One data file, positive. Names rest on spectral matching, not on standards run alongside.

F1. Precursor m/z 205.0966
118.0639:13[C8H8N+] 130.0664:13 144.0829:25 146.0554:57 147.0592:14 155.0852:22 156.0924:13 159.0963:48 160.1013:19 170.0622:73 188.0704:999[C11H10NO2+] 189.0724:122 191.1073:11 191.1342:17 205.0978:274[C11H13N2O2+ precursor]
ID: [M+H]+, C11H12N2O2, NC(Cc1c[nH]c2ccccc12)C(=O)O, Tryptophan [level 2] Alternative with the same formula: O=C(O)CNCc1c[nH]c2ccccc12. RT = 1.5 min

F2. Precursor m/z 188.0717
97.9702:54 118.0643:137[C8H8N+] 134.1017:79 146.0583:153[C9H8NO+] 147.0692:54 165.1684:27 170.0582:76[C11H8NO+] 171.1163:55 186.0821:64 188.0707:999[C11H10NO2+ precursor]
ID: Ion formula C11H10NO2+; adduct and structure open. Estimated probability 0.97. RT = 1.6 min

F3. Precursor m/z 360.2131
86.0947:189[C5H12N+] 102.0568:59 110.0718:109[C5H8N3+] 116.0697:133[C5H10NO2+] 129.1013:142[C6H13N2O+] 176.1166:61[C10H14N3+] 184.0976:64[C9H14NO3+] 199.1114:50[C14H15O+] 199.1813:627[C11H23N2O+] 200.1762:58[C10H22N3O+] 227.1735:999[C12H23N2O2+] 228.1794:205 235.1226:48 243.1409:54 244.1332:110[C15H18NO2+] 246.1565:55 247.1264:243[C10H19N2O5+] 248.1350:59 251.1489:48[C11H23O6+] 309.1635:49 358.2032:129 360.2117:479[C16H30N3O6+ precursor]
ID: Likely formula C16H29N3O6 ([M+H]+, ion C16H30N3O6+). Estimated probability 0.94. RT = 1.6 min.
Structure candidates for C16H29N3O6 [M+H]+, most likely first: Leu-Leu-Asp, CC(C)CC(N)C(=O)NC(CC(C)C)C(=O)NC(CC(=O)O)C(=O)O, p=0.11 | Ile-Ile-Asp, CCC(C)C(N)C(=O)NC(C(=O)NC(CC(=O)O)C(=O)O)C(C)CC, p=0.10 | Leu-Ile-Asp, CCC(C)C(NC(=O)C(N)CC(C)C)C(=O)NC(CC(=O)O)C(=O)O, p=0.10 | Ile-Leu-Asp, CCC(C)C(N)C(=O)NC(CC(C)C)C(=O)NC(CC(=O)O)C(=O)O, p=0.10 | not listed, p=0.59

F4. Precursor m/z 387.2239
110.0734:21 116.0690:20 130.0483:15 131.0798:20 171.1162:24 173.0924:44[C7H13N2O3+] 183.1495:25 187.1080:53[C8H15N2O3+] 199.1426:26 203.1391:16 215.1420:21 217.1163:44[C9H17N2O4+] 219.0800:19 219.1355:43 227.1068:26 229.1552:999[C11H21N2O3+] 230.1577:136 256.1212:15 270.1799:70[C13H24N3O3+] 272.1568:26 385.2430:17 387.2269:125[C17H31N4O6+ precursor]
ID: Likely formula C17H30N4O6 ([M+H]+, ion C17H31N4O6+). Estimated probability 0.96. RT = 1.9 min

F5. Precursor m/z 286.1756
84.0449:12 86.0957:18 101.0683:15 106.0486:37 112.0867:13 116.0708:999[C5H10NO2+] 117.0730:52 120.0834:12 129.1013:65[C6H13N2O+] 132.1036:43[C6H14NO2+] 143.1184:173[C7H15N2O+] 144.1228:10 156.0742:11 157.0781:12 157.0969:43[C7H13N2O2+] 171.1123:158[C8H15N2O2+] 217.0877:13 217.1279:11 229.1255:17 251.1471:10 286.1788:130[C13H24N3O4+ precursor]
ID: Likely formula C13H23N3O4 ([M+H]+, ion C13H24N3O4+). Estimated probability 0.96. RT = 2.0 min.
Structure candidates for C13H23N3O4 [M+H]+, most likely first: Ala-Val-Pro, CC(N)C(=O)NC(C(=O)N1CCCC1C(=O)O)C(C)C, p=0.05 | CC(C)CC(N)C(=O)NCC(=O)N1CCCC1C(=O)O, p=0.05 | Gly-Leu-Pro, CC(C)CC(NC(=O)CN)C(=O)N1CCCC1C(=O)O, p=0.04 | not listed, p=0.86

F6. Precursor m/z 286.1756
84.0468:15 86.0974:93[C5H12N+] 106.0490:22 116.0254:19 116.0706:999[C5H10NO2+] 117.0726:17 118.0873:20 120.0669:27 120.0812:37 143.1172:155[C7H15N2O+] 157.0993:21 171.1121:227[C8H15N2O2+] 175.1087:151[C7H15N2O3+] 183.1505:18 217.0745:21 217.1358:22 227.0840:16 229.1328:17 229.1566:19 243.1726:17 244.1701:21 286.1783:93[C13H24N3O4+ precursor]
ID: Likely formula C13H23N3O4 ([M+H]+, ion C13H24N3O4+). Estimated probability 0.94. RT = 2.1 min.
Structure candidates for C13H23N3O4 [M+H]+, most likely first: Ala-Val-Pro, CC(N)C(=O)NC(C(=O)N1CCCC1C(=O)O)C(C)C, p=0.05 | CC(C)CC(N)C(=O)NCC(=O)N1CCCC1C(=O)O, p=0.05 | Gly-Leu-Pro, CC(C)CC(NC(=O)CN)C(=O)N1CCCC1C(=O)O, p=0.04 | not listed, p=0.86

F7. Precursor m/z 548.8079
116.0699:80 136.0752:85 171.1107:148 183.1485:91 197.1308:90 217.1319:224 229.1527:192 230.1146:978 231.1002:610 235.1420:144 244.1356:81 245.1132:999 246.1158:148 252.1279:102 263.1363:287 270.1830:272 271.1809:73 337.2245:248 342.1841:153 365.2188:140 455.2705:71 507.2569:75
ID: No confident match or formula. RT = 3.4 min

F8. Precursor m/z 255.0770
105.0914:12 107.0836:12 164.0365:8 168.0455:15 181.0760:183[C12H9N2+] 182.0698:13 197.1154:10 198.0774:9 199.0581:8 209.0683:53[C13H9N2O+] 210.0446:13 210.0748:11 211.1793:17 227.0274:10 227.0822:514[C13H11N2O2+] 228.0828:74 237.0220:9 237.0603:17 239.1332:14 255.0777:999[C14H11N2O3+ precursor]
ID: Likely formula C14H10N2O3 ([M+H]+, ion C14H11N2O3+). Estimated probability 0.97. RT = 4.1 min.
Structure candidates for C14H10N2O3 [M+H]+, most likely first: 9H-Pyrido(3,4-b)indole-3-carboxylic acid, 1-acetyl-, CC(=O)c1nc(C(=O)O)cc2c1[nH]c1ccccc12, p=0.15 | O=C(O)c1cc2c([nH]c3ccccc32)c(C=CO)n1 (in silico), p=0.10 | not listed, p=0.75

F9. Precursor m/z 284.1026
101.0575:146 167.0522:163 185.0698:423[C11H9N2O+] 209.1585:97 213.0680:229[C12H9N2O2+] 238.0954:210[C14H12N3O+] 241.2114:76 254.2235:26 272.0110:61 284.1042:999[C15H14N3O3+ precursor]
ID: Likely formula C15H13N3O3 ([M+H]+, ion C15H14N3O3+). Estimated probability 0.94. RT = 4.3 min.
Structure candidates for C15H13N3O3 [M+H]+, most likely first: 2-(9H-pyrido[3,4-b]indole-3-carbonylamino)propanoic acid, CC(NC(=O)c1cc2c(cn1)[nH]c1ccccc12)C(=O)O, p=0.29 | CC(NC(=O)c1nccc2c1[nH]c1ccccc12)C(=O)O (in silico), p=0.15 | not listed, p=0.56

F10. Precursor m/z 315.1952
90.0553:46 133.1039:40 168.1120:29 171.0922:68 179.0732:27 182.0993:40 187.1123:623[C13H15O+] 188.1083:52 199.0835:57 201.1242:38 209.1257:86 213.1264:28[C15H17O+] 217.1272:29 227.1451:42[C16H19O+] 246.1180:43 273.1530:51 282.0019:47 292.2998:31 297.1796:56 298.1837:28 313.1068:40 315.1962:999[C20H27O3+ precursor]
ID: Likely formula C20H26O3 ([M+H]+, ion C20H27O3+). Estimated probability 0.94. RT = 5.7 min.
Structure candidates for C20H26O3 [M+H]+, most likely first: CC(C)c1ccc2c(c1)C(=O)CC1C(C)(C(=O)O)CCCC21C, p=0.31 | CCc1c(C)ccc2c1C(=O)CC1C(C)(C(=O)O)CCCC21C, p=0.04 | not listed, p=0.65

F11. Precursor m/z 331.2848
81.0692:180[C6H9+] 85.1031:88 95.0822:103 109.0957:98 123.1168:111[C9H15+] 129.0567:59 137.0465:72 137.1331:64[C10H17+] 156.1413:80 173.1477:74 236.8013:72 239.1477:77 239.2379:911[C16H31O+] 240.2341:134 257.2393:67 258.2445:170 313.1858:79 313.2733:999[C19H37O3+] 314.2565:88 315.2761:131 329.2302:67 329.2479:67
ID: Likely formula C19H38O4 ([M+H]+, ion C19H39O4+). Likely class: Glycerolipids. Estimated probability 0.91. RT = 7.1 min

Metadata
Species: Staphylococcus lugdunensis
Mass spectrometer: maXis
Preparation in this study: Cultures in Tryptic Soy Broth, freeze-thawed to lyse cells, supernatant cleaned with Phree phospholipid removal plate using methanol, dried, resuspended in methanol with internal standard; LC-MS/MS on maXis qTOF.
Sample: extract: methanol; medium: Tryptic Soy Broth; setting: healthy human skin isolate; material: bacterial culture supernatant extract
Data set: Staphylococcus healthy skin isolates
